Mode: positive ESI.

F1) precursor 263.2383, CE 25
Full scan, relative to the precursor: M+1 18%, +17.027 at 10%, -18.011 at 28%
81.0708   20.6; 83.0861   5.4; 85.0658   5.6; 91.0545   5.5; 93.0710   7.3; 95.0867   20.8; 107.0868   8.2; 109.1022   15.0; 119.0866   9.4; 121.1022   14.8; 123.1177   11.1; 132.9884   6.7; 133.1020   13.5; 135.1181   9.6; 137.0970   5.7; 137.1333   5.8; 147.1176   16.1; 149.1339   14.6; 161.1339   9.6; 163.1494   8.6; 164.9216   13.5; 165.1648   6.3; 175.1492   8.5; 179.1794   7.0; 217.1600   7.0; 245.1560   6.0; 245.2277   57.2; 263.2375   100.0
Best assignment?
Not annotated. Observed at 22.5 min.

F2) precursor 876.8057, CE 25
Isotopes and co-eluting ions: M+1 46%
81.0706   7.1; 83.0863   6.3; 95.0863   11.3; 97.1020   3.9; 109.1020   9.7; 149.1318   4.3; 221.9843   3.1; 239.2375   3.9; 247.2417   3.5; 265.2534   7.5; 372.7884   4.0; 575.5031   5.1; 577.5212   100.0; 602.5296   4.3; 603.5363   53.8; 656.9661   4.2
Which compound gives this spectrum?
[M+NH4]+ of TG 52:2, C55H102O6 (rule-based lipid annotation). Only the total of carbons and double bonds is known. Observed at 22.5 min.
Peak assignments: 109.1020 = C8H13+; 95.0863 = C7H11+; 83.0863 = C6H11+; 81.0706 = C6H9+

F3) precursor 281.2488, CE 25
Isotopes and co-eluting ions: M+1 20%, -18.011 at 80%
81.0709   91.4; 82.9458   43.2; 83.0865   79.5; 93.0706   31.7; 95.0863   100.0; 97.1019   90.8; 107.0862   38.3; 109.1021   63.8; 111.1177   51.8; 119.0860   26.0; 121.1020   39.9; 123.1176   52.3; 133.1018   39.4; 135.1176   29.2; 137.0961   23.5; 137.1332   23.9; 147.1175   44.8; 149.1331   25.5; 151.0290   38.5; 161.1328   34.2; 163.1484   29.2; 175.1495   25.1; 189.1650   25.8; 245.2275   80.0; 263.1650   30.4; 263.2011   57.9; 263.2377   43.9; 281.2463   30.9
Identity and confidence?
Composition C18H33O2+; not identified further. Class: Fatty Acyls. Confidence 1.00. Observed at 22.5 min.
Peak assignments: 245.2275 = C18H29+ loss of 2 H2O; 149.1331 = C11H17+ loss of C7H16O2; 147.1175 = C11H15+ loss of C7H18O2; 137.1332 = C10H17+ loss of C8H16O2; 135.1176 = C10H15+ loss of C8H18O2; 133.1018 = C10H13+ loss of C8H20O2; 123.1176 = C9H15+ loss of C9H18O2; 121.1020 = C9H13+ loss of C9H20O2; 119.0860 = C9H11+ loss of C9H22O2; 111.1177 = C8H15+ loss of C10H18O2; 109.1021 = C8H13+ loss of C10H20O2; 107.0862 = C8H11+ loss of C10H22O2; 97.1019 = C7H13+ loss of C11H20O2; 95.0863 = C7H11+ loss of C11H22O2; 93.0706 = C7H9+ loss of C11H24O2; 83.0865 = C6H11+ loss of C12H22O2; 81.0709 = C6H9+

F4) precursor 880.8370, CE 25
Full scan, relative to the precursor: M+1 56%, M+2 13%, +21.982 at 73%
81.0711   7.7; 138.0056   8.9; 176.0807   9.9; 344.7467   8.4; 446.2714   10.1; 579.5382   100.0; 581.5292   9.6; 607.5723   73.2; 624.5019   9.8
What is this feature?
Lipid: TG 52:0 (C55H106O6, [M+NH4]+). Observed at 22.6 min.
Peak assignments: 607.5723 = C39H75O4+; 579.5382 = C37H71O4+; 81.0711 = C6H9+

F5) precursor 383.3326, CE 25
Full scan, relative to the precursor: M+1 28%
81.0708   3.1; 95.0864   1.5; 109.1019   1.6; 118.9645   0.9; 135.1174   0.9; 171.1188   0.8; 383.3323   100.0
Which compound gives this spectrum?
Composition C27H43O+; not identified further. Confidence 0.99. Observed at 22.6 min.
Peak assignments: 383.3323 = C27H43O+ precursor; 171.1188 = C13H15+; 135.1174 = C10H15+; 109.1019 = C8H13+; 95.0864 = C7H11+; 81.0708 = C6H9+

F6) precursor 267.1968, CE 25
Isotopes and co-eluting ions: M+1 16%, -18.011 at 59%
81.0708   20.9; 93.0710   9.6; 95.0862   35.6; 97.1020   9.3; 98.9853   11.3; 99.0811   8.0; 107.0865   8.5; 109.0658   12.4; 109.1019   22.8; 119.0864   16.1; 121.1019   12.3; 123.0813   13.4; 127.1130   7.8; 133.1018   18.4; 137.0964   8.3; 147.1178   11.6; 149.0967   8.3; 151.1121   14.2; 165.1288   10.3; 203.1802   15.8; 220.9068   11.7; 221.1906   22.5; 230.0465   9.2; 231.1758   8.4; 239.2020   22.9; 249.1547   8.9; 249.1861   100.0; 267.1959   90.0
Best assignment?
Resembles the [M+H]+ spectrum of FA 18:2;O (m/z 297.2424); the precursor differs by -C2H6. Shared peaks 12, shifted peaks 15. Ion C16H27O3+, neutral C16H26O3. The formula is firmer than the structure. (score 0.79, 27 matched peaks). Observed at 22.6 min.
Peak assignments: 267.1959 = C16H27O3+ precursor; 249.1861 = C16H25O2+ loss of H2O; 231.1758 = C16H23O+ loss of 2 H2O; 203.1802 = C15H23+ loss of CH2O2 + H2O; 165.1288 = C11H17O+ loss of C5H10O2; 151.1121 = C10H15O+ loss of C6H12O2; 149.0967 = C10H13O+ loss of C6H14O2; 147.1178 = C11H15+ loss of C5H12O3; 137.0964 = C9H13O+ loss of C7H14O2; 133.1018 = C10H13+ loss of C6H14O3; 127.1130 = C8H15O+ loss of C8H12O2; 123.0813 = C8H11O+ loss of C8H16O2; 121.1019 = C9H13+ loss of C7H14O3; 119.0864 = C9H11+ loss of C7H16O3; 109.1019 = C8H13+ loss of C8H14O3; 109.0658 = C7H9O+ loss of C9H18O2; 107.0865 = C8H11+ loss of C8H16O3; 99.0811 = C6H11O+ loss of C10H16O2; 97.1020 = C7H13+ loss of C9H14O3; 95.0862 = C7H11+ loss of C9H16O3; 93.0710 = C7H9+ loss of C9H18O3; 81.0708 = C6H9+ loss of C10H18O3

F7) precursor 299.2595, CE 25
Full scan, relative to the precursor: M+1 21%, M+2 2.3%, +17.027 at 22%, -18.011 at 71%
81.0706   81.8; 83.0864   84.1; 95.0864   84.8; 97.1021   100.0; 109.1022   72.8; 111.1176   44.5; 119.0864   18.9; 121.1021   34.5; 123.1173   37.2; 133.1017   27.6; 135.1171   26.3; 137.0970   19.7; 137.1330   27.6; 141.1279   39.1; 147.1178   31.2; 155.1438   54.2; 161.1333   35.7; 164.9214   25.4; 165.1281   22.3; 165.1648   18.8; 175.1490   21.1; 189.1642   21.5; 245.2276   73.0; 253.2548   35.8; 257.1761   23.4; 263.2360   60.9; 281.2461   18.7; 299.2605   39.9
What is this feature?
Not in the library, but it fragments like FA 18:2 offset by +18.0106 = +H2O. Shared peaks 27, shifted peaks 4. That gives C18H35O3+. Most simply water added: a hydrated form, or a less dehydrated ion of the same compound, position undetermined. Treat the relationship as a lead only. Observed at 22.6 min.
Peak assignments: 299.2605 = C18H35O3+ precursor; 245.2276 = C18H29+ loss of 3 H2O; 165.1648 = C12H21+ loss of C6H14O3; 161.1333 = C12H17+ loss of C6H18O3; 155.1438 = C10H19O+ loss of C8H16O2; 147.1178 = C11H15+ loss of C7H20O3; 141.1279 = C9H17O+ loss of C9H18O2; 137.1330 = C10H17+ loss of C8H18O3; 137.0970 = C9H13O+ loss of C9H22O2; 135.1171 = C10H15+ loss of C8H20O3; 133.1017 = C10H13+ loss of C8H22O3; 123.1173 = C9H15+ loss of C9H20O3; 121.1021 = C9H13+ loss of C9H22O3; 119.0864 = C9H11+ loss of C9H24O3; 111.1176 = C8H15+ loss of C10H20O3; 109.1022 = C8H13+ loss of C10H22O3; 97.1021 = C7H13+; 95.0864 = C7H11+; 83.0864 = C6H11+; 81.0706 = C6H9+

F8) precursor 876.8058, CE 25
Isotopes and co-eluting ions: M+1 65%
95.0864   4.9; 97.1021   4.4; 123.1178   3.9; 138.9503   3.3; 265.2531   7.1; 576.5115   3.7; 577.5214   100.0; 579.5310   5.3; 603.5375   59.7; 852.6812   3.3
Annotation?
Level 3: TG 52:2 | C55H102O6 | [M+NH4]+. Only the total of carbons and double bonds is known. Observed at 22.6 min.
Peak assignments: 603.5375 = C39H71O4+; 97.1021 = C7H13+; 95.0864 = C7H11+

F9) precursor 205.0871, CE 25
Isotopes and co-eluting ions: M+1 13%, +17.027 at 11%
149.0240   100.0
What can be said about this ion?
Composition C12H13O3+; not identified further. Confidence 0.98. Observed at 22.6 min.
Peak assignments: 149.0240 = C8H5O3+ loss of C4H8

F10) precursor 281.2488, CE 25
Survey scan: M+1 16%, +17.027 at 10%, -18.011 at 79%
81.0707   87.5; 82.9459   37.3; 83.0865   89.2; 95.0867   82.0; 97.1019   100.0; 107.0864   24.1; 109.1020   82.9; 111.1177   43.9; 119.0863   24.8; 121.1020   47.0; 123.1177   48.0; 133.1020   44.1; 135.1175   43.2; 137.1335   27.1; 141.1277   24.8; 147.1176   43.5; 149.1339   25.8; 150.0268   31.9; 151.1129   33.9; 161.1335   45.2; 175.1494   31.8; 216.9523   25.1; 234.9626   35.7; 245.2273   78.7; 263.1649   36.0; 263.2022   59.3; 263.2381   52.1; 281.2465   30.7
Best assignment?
Composition C18H33O2+; not identified further. Class: Fatty Acyls. Confidence 1.00. Observed at 22.6 min.
Peak assignments: 281.2465 = C18H33O2+ precursor; 151.1129 = C10H15O+ loss of C8H18O; 149.1339 = C11H17+ loss of C7H16O2; 147.1176 = C11H15+ loss of C7H18O2; 141.1277 = C9H17O+ loss of C9H16O; 137.1335 = C10H17+ loss of C8H16O2; 135.1175 = C10H15+ loss of C8H18O2; 133.1020 = C10H13+ loss of C8H20O2; 123.1177 = C9H15+ loss of C9H18O2; 121.1020 = C9H13+ loss of C9H20O2; 119.0863 = C9H11+ loss of C9H22O2; 111.1177 = C8H15+ loss of C10H18O2; 109.1020 = C8H13+ loss of C10H20O2; 107.0864 = C8H11+ loss of C10H22O2; 97.1019 = C7H13+ loss of C11H20O2; 95.0867 = C7H11+ loss of C11H22O2; 83.0865 = C6H11+ loss of C12H22O2; 81.0707 = C6H9+

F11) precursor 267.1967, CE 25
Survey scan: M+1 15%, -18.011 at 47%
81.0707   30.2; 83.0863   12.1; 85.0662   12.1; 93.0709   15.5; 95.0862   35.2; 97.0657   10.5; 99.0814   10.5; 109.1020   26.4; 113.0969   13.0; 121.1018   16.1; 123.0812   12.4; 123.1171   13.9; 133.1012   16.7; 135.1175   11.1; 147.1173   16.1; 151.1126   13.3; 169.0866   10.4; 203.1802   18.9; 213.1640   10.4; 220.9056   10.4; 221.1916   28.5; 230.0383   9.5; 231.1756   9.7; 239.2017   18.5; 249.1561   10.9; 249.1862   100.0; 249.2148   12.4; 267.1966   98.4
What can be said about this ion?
Composition C16H27O3+; not identified further. Confidence 1.00. Observed at 22.7 min.
Peak assignments: 267.1966 = C16H27O3+ precursor; 249.1862 = C16H25O2+ loss of H2O; 239.2017 = C15H27O2+ loss of CO; 231.1756 = C16H23O+ loss of 2 H2O; 221.1916 = C15H25O+ loss of CH2O2; 203.1802 = C15H23+ loss of CH2O2 + H2O; 169.0866 = C9H13O3+ loss of C7H14; 151.1126 = C10H15O+ loss of C6H12O2; 147.1173 = C11H15+ loss of C5H12O3; 135.1175 = C10H15+ loss of C6H12O3; 123.1171 = C9H15+ loss of C7H12O3; 123.0812 = C8H11O+ loss of C8H16O2; 121.1018 = C9H13+ loss of C7H14O3; 113.0969 = C7H13O+ loss of C9H14O2; 109.1020 = C8H13+ loss of C8H14O3; 99.0814 = C6H11O+ loss of C10H16O2; 97.0657 = C6H9O+ loss of C10H18O2; 95.0862 = C7H11+ loss of C9H16O3; 93.0709 = C7H9+ loss of C9H18O3; 85.0662 = C5H9O+ loss of C11H18O2; 83.0863 = C6H11+ loss of C10H16O3; 81.0707 = C6H9+ loss of C10H18O3

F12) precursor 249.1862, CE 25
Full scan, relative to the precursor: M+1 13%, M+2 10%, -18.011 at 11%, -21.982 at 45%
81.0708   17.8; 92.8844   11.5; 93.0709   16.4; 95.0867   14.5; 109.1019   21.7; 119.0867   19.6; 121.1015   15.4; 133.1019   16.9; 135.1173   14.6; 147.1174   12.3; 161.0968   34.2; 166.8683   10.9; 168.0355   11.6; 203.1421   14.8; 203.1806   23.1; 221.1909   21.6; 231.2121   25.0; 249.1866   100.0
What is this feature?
Composition C16H25O2+; not identified further. Confidence 1.00. Observed at 22.7 min.
Peak assignments: 249.1866 = C16H25O2+ precursor; 221.1909 = C15H25O+ loss of CO; 203.1806 = C15H23+ loss of CH2O2; 161.0968 = C11H13O+ loss of C5H12O; 147.1174 = C11H15+ loss of C5H10O2; 135.1173 = C10H15+ loss of C6H10O2; 133.1019 = C10H13+ loss of C6H12O2; 121.1015 = C9H13+ loss of C7H12O2; 119.0867 = C9H11+ loss of C7H14O2; 109.1019 = C8H13+ loss of C8H12O2; 95.0867 = C7H11+ loss of C9H14O2; 93.0709 = C7H9+ loss of C9H16O2; 81.0708 = C6H9+ loss of C10H16O2

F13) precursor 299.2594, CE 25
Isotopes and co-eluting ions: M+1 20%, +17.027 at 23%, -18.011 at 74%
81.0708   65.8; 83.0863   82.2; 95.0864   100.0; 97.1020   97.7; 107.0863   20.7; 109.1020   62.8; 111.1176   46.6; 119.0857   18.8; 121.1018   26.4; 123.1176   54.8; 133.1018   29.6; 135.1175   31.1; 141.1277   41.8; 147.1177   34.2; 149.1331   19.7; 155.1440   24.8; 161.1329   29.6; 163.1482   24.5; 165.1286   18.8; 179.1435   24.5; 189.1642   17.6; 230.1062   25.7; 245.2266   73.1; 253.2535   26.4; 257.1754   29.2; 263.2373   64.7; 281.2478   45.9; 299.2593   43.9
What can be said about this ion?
Composition C18H35O3+; not identified further. Confidence 1.00. Observed at 22.7 min.
Peak assignments: 299.2593 = C18H35O3+ precursor; 161.1329 = C12H17+ loss of C6H18O3; 155.1440 = C10H19O+ loss of C8H16O2; 149.1331 = C11H17+ loss of C7H18O3; 147.1177 = C11H15+ loss of C7H20O3; 141.1277 = C9H17O+ loss of C9H18O2; 135.1175 = C10H15+ loss of C8H20O3; 133.1018 = C10H13+ loss of C8H22O3; 123.1176 = C9H15+ loss of C9H20O3; 121.1018 = C9H13+ loss of C9H22O3; 119.0857 = C9H11+ loss of C9H24O3; 111.1176 = C8H15+ loss of C10H20O3; 109.1020 = C8H13+ loss of C10H22O3; 107.0863 = C8H11+ loss of C10H24O3; 97.1020 = C7H13+; 95.0864 = C7H11+; 83.0863 = C6H11+; 81.0708 = C6H9+

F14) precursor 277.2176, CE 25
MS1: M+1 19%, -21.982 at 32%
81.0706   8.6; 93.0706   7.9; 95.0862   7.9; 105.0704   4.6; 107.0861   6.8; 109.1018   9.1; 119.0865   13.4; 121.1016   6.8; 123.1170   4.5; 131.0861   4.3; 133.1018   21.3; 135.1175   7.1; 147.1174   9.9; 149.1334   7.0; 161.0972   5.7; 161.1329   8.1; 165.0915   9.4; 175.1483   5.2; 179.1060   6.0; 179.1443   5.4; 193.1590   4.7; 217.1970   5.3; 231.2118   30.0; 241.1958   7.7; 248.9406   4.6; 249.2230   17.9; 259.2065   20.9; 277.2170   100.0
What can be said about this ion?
Composition C18H29O2+; not identified further. Confidence 1.00. Observed at 22.7 min.
Peak assignments: 277.2170 = C18H29O2+ precursor; 249.2230 = C17H29O+ loss of CO; 231.2118 = C17H27+ loss of CH2O2; 217.1970 = C16H25+ loss of C2H4O2; 179.1443 = C12H19O+ loss of C6H10O; 165.0915 = C10H13O2+ loss of C8H16; 161.1329 = C12H17+ loss of C6H12O2; 161.0972 = C11H13O+ loss of C7H16O; 149.1334 = C11H17+ loss of C7H12O2; 147.1174 = C11H15+ loss of C7H14O2; 135.1175 = C10H15+ loss of C8H14O2; 133.1018 = C10H13+ loss of C8H16O2; 131.0861 = C10H11+ loss of C8H18O2; 123.1170 = C9H15+ loss of C9H14O2; 121.1016 = C9H13+ loss of C9H16O2; 119.0865 = C9H11+ loss of C9H18O2; 109.1018 = C8H13+ loss of C10H16O2; 107.0861 = C8H11+ loss of C10H18O2; 105.0704 = C8H9+ loss of C10H20O2; 95.0862 = C7H11+ loss of C11H18O2; 93.0706 = C7H9+ loss of C11H20O2; 81.0706 = C6H9+ loss of C12H20O2

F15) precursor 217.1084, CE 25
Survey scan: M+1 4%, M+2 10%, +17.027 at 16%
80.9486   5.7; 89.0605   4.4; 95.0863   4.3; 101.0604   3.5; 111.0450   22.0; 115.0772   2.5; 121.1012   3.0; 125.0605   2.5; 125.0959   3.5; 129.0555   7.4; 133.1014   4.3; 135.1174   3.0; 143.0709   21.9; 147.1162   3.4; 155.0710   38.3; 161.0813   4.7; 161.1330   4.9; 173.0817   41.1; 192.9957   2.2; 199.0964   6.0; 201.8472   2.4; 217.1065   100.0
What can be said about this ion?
No annotation. Observed at 22.7 min.

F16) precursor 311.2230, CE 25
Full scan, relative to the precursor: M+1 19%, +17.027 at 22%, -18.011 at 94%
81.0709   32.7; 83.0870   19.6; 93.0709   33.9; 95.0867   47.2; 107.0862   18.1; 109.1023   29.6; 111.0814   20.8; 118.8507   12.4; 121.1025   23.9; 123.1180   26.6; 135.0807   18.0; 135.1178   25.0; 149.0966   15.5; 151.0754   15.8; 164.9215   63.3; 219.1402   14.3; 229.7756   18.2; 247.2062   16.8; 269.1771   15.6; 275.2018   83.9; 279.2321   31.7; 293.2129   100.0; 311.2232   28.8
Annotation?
Composition C18H31O4+; not identified further. Confidence 0.97. Observed at 22.7 min.
Peak assignments: 311.2232 = C18H31O4+ precursor; 293.2129 = C18H29O3+ loss of H2O; 275.2018 = C18H27O2+ loss of 2 H2O; 269.1771 = C15H25O4+ loss of C3H6; 149.0966 = C10H13O+ loss of C8H18O3; 135.1178 = C10H15+ loss of C8H16O4; 135.0807 = C9H11O+ loss of C9H20O3; 123.1180 = C9H15+ loss of C9H16O4; 121.1025 = C9H13+ loss of C9H18O4; 111.0814 = C7H11O+; 109.1023 = C8H13+; 107.0862 = C8H11+; 95.0867 = C7H11+; 93.0709 = C7H9+; 83.0870 = C6H11+; 81.0709 = C6H9+

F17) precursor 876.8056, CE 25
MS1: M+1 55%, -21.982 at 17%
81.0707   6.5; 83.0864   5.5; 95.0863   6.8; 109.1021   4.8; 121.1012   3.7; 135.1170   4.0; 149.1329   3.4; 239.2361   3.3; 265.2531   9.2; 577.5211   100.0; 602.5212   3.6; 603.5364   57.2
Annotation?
Lipid: TG 52:2 (C55H102O6, [M+NH4]+). Only the total of carbons and double bonds is known. Observed at 22.7 min.
Peak assignments: 135.1170 = C10H15+; 109.1021 = C8H13+; 95.0863 = C7H11+; 83.0864 = C6H11+; 81.0707 = C6H9+

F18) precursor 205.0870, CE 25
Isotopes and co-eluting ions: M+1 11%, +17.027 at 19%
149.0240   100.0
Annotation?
Composition C12H13O3+; not identified further. Class: Benzene and substituted derivatives. Confidence 1.00. Observed at 22.7 min.
Peak assignments: 149.0240 = C8H5O3+ loss of C4H8

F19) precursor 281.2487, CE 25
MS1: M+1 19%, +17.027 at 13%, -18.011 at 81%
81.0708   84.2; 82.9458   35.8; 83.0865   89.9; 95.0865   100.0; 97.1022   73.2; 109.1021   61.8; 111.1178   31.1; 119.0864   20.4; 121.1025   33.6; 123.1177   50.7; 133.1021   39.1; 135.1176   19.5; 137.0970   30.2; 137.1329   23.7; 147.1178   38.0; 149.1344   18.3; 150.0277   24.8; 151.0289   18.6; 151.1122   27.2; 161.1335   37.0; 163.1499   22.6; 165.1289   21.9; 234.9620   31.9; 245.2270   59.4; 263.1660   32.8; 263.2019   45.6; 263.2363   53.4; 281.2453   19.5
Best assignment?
Composition C18H33O2+; not identified further. Confidence 1.00. Observed at 22.8 min.
Peak assignments: 165.1289 = C11H17O+ loss of C7H16O; 163.1499 = C12H19+ loss of C6H14O2; 151.1122 = C10H15O+ loss of C8H18O; 149.1344 = C11H17+ loss of C7H16O2; 147.1178 = C11H15+ loss of C7H18O2; 137.1329 = C10H17+ loss of C8H16O2; 137.0970 = C9H13O+ loss of C9H20O; 135.1176 = C10H15+ loss of C8H18O2; 133.1021 = C10H13+ loss of C8H20O2; 123.1177 = C9H15+ loss of C9H18O2; 121.1025 = C9H13+ loss of C9H20O2; 119.0864 = C9H11+ loss of C9H22O2; 111.1178 = C8H15+ loss of C10H18O2; 109.1021 = C8H13+ loss of C10H20O2; 97.1022 = C7H13+ loss of C11H20O2; 95.0865 = C7H11+ loss of C11H22O2; 83.0865 = C6H11+ loss of C12H22O2; 81.0708 = C6H9+

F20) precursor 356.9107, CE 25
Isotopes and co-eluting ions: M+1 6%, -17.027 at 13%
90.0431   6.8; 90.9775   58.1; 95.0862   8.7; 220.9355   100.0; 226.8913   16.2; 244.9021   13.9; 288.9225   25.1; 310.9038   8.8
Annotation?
No confident match or formula. Observed at 22.8 min.

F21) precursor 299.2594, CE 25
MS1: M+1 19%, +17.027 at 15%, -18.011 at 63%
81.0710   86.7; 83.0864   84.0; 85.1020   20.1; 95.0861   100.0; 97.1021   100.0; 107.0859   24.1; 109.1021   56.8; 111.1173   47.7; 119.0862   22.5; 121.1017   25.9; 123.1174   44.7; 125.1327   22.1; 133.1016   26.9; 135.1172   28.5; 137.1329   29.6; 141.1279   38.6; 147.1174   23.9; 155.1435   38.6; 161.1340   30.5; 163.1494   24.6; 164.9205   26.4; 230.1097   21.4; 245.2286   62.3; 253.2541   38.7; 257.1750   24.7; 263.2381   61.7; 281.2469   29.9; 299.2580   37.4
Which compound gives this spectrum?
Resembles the [M+H]+ spectrum of FA 18:2 (m/z 281.2475); the precursor differs by +H2O. 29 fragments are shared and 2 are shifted. Ion formula C18H35O3+. The link is tentative. Observed at 22.8 min.
Peak assignments: 299.2580 = C18H35O3+ precursor; 245.2286 = C18H29+ loss of 3 H2O; 163.1494 = C12H19+ loss of C6H16O3; 161.1340 = C12H17+ loss of C6H18O3; 155.1435 = C10H19O+ loss of C8H16O2; 147.1174 = C11H15+ loss of C7H20O3; 141.1279 = C9H17O+ loss of C9H18O2; 137.1329 = C10H17+ loss of C8H18O3; 135.1172 = C10H15+ loss of C8H20O3; 133.1016 = C10H13+ loss of C8H22O3; 125.1327 = C9H17+ loss of C9H18O3; 123.1174 = C9H15+ loss of C9H20O3; 121.1017 = C9H13+ loss of C9H22O3; 119.0862 = C9H11+ loss of C9H24O3; 111.1173 = C8H15+ loss of C10H20O3; 109.1021 = C8H13+ loss of C10H22O3; 107.0859 = C8H11+ loss of C10H24O3; 97.1021 = C7H13+; 95.0861 = C7H11+; 85.1020 = C6H13+; 83.0864 = C6H11+; 81.0710 = C6H9+

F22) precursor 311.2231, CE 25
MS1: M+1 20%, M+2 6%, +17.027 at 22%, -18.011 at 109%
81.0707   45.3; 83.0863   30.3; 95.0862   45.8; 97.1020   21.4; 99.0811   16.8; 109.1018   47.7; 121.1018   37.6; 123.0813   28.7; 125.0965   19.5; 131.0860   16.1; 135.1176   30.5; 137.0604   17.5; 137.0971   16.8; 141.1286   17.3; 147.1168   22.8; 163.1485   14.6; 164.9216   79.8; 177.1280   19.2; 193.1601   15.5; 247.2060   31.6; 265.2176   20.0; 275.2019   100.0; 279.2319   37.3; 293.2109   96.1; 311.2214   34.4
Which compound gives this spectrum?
Composition C18H31O4+; not identified further. Confidence 0.97. Observed at 22.8 min.
Peak assignments: 311.2214 = C18H31O4+ precursor; 275.2019 = C18H27O2+ loss of 2 H2O; 265.2176 = C17H29O2+ loss of CH2O2; 193.1601 = C13H21O+ loss of C5H10O3; 177.1280 = C12H17O+ loss of C6H14O3; 141.1286 = C9H17O+ loss of C9H14O3; 137.0971 = C9H13O+ loss of C9H18O3; 137.0604 = C8H9O2+ loss of C10H22O2; 135.1176 = C10H15+ loss of C8H16O4; 131.0860 = C10H11+ loss of C8H20O4; 125.0965 = C8H13O+ loss of C10H18O3; 123.0813 = C8H11O+ loss of C10H20O3; 121.1018 = C9H13+ loss of C9H18O4; 109.1018 = C8H13+; 99.0811 = C6H11O+; 97.1020 = C7H13+; 95.0862 = C7H11+; 83.0863 = C6H11+; 81.0707 = C6H9+

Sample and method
Organism: Mus musculus
Instrument: Thermo Q Exactive Plus Orbitrap
Run details: material: liver; treatment: high-fat diet; genotype: wild type; time: 16 weeks; method: positive mode, reversed phase C18; chromatography: Reversed phase; ACQUITY UPLC CSH C18 (100 x 2.1mm,1.7um)
Study: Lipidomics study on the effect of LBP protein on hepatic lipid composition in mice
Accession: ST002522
